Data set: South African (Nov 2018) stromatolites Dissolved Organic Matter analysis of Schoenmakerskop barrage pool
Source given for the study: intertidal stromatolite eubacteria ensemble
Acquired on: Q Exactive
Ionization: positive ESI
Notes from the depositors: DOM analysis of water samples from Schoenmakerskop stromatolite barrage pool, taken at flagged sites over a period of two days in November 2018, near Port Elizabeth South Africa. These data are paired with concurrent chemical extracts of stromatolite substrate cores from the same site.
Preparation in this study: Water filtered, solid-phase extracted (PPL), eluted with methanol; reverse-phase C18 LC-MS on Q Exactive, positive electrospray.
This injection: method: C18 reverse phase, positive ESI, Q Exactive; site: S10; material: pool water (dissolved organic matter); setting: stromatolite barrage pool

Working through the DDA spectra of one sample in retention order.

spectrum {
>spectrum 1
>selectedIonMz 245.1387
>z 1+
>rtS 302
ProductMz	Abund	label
81.070	8.5	C6H9+ loss of C6H12O5
83.086	11.1	C6H11+ loss of C6H10O5
86.097	10.2
93.070	7.7	C7H9+ loss of C5H12O5
97.101	32.2	C7H13+ loss of C5H8O5
107.086	14.9	C8H11+ loss of C4H10O5
121.101	6.7
125.096	100.0	C8H13O+ loss of C4H8O4
135.080	8.0	C9H11O+ loss of C3H10O4
153.091	10.0	C9H13O2+ loss of C3H8O3
171.102	7.1	C9H15O3+ loss of C3H6O2
189.112	37.1	C9H17O4+ loss of C3H4O
195.102	9.7	C11H15O3+ loss of CH6O2
227.129	19.0
}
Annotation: Formula only (level 4): C12H20O5, [M+H]+.

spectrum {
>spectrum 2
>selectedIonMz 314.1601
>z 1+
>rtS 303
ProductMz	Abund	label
125.060	11.7	C7H9O2+ loss of C8H15NO4
191.107	36.8	C12H15O2+ loss of C3H9NO4
209.117	20.9	C12H17O3+ loss of C3H7NO3
219.102	25.1	C13H15O3+ loss of C2H9NO3
233.118	14.8	C14H17O3+ loss of CH7NO3
237.112	100.0	C13H17O4+ loss of C2H7NO2
251.128	10.9	C14H19O4+ loss of CH5NO2
255.123	15.6	C13H19O5+ loss of C2H5NO
261.112	11.9	C15H17O4+ loss of 2 H2O + NH3
261.149	16.3
279.123	42.0	C15H19O5+ loss of H2O + NH3
279.159	13.1
296.129	12.0
297.134	32.6	C15H21O6+ loss of NH3
}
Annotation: Likely formula C15H20O6 ([M+NH4]+, ion C15H24NO6+).

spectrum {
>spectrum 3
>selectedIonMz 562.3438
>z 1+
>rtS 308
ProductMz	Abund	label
87.044	100.0	C4H7O2+
89.060	24.5	C4H9O2+
131.070	4.0	C6H11O3+
133.086	17.7	C6H13O3+
177.112	4.5	C8H17O4+
219.123	3.0
236.149	4.4	C10H22NO5+
}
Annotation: Likely formula C24H48O13 ([M+NH4]+, ion C24H52NO13+).
Structure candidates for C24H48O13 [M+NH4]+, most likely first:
  0.22 CC(=O)OCCOCCOCCOCCOCCOCCOCCOCCOCCOCCOCCO (in silico)
  0.78 something else

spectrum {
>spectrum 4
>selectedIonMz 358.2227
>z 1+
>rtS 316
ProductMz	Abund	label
85.029	57.2	C4H5O2+
86.097	38.2	C5H12N+
97.065	20.0	C6H9O+
109.101	16.0	C8H13+
119.086	19.6	C9H11+
133.101	47.0	C10H13+
151.112	35.4	C10H15O+
161.096	19.6	C11H13O+ loss of C7H19NO5
179.107	27.8	C11H15O2+ loss of C7H17NO4
199.181	18.2
244.118	16.7	C11H18NO5+ loss of C7H14O
323.149	22.3
326.186	25.2
358.218	100.0	C18H32NO6+ precursor
}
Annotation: Lipid: CAR 11:2;O2 (C18H31NO6, [M+H]+).

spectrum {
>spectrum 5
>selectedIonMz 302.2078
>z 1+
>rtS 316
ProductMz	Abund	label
86.097	60.6	C5H12N+
121.101	8.3
132.102	14.2	C6H14NO2+ loss of C8H14N2O2
143.118	100.0	C7H15N2O+ loss of C7H13NO3
167.107	10.6	C10H15O2+ loss of C4H13N3O2
171.113	26.5	C8H15N2O2+ loss of C6H13NO2
191.107	7.7	C12H15O2+ loss of C2H13N3O2
197.117	6.9	C11H17O3+ loss of C3H11N3O
209.117	58.9	C12H17O3+ loss of C2H11N3O
231.138	8.3
249.148	25.9
267.124	9.4
267.159	92.4
302.212	11.4
}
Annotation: Likely formula C14H27N3O4 ([M+H]+, ion C14H28N3O4+).

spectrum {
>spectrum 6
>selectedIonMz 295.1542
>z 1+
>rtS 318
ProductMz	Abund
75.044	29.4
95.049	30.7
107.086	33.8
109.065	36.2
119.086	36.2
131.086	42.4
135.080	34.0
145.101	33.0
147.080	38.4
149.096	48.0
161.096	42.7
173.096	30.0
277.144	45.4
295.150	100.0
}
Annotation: Unknown.

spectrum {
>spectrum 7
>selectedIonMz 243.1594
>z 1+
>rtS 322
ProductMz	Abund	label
99.044	15.8	C5H7O2+ loss of C8H16O2
107.086	18.4	C8H11+ loss of C5H12O4
109.065	10.1	C7H9O+ loss of C6H14O3
109.101	100.0	C8H13+ loss of C5H10O4
121.101	11.8
127.112	13.2	C8H15O+ loss of C5H8O3
147.117	32.2	C11H15+ loss of C2H8O4
149.096	20.8	C10H13O+ loss of C3H10O3
165.127	25.0	C11H17O+ loss of C2H6O3
172.087	18.5
189.127	20.5	C13H17O+ loss of 3 H2O
207.138	35.3	C13H19O2+ loss of 2 H2O
216.077	18.6
225.149	44.5	C13H21O3+ loss of H2O
}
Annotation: Likely formula C13H22O4 ([M+H]+, ion C13H23O4+).

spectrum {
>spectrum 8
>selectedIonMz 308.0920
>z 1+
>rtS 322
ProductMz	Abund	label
107.049	49.2	C7H7O+
121.028	5.9	C7H5O2+ loss of C11H9NO2
158.060	4.5	C10H8NO+ loss of C8H6O3
186.055	18.5	C11H8NO2+ loss of C7H6O2
188.034	5.1	C10H6NO3+ loss of C8H8O
202.050	17.2	C11H8NO3+ loss of C7H6O
214.050	19.9	C12H8NO3+ loss of C6H6O
234.092	22.5	C16H12NO+ loss of C2H2O3
236.107	13.5	C16H14NO+ loss of C2O3
262.086	100.0	C17H12NO2+ loss of CH2O2
262.144	4.6
280.097	8.2	C17H14NO3+ loss of CO
290.081	53.0	C18H12NO3+ loss of H2O
308.093	22.4	C18H14NO4+ precursor
}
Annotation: Likely formula C18H13NO4 ([M+H]+, ion C18H14NO4+).
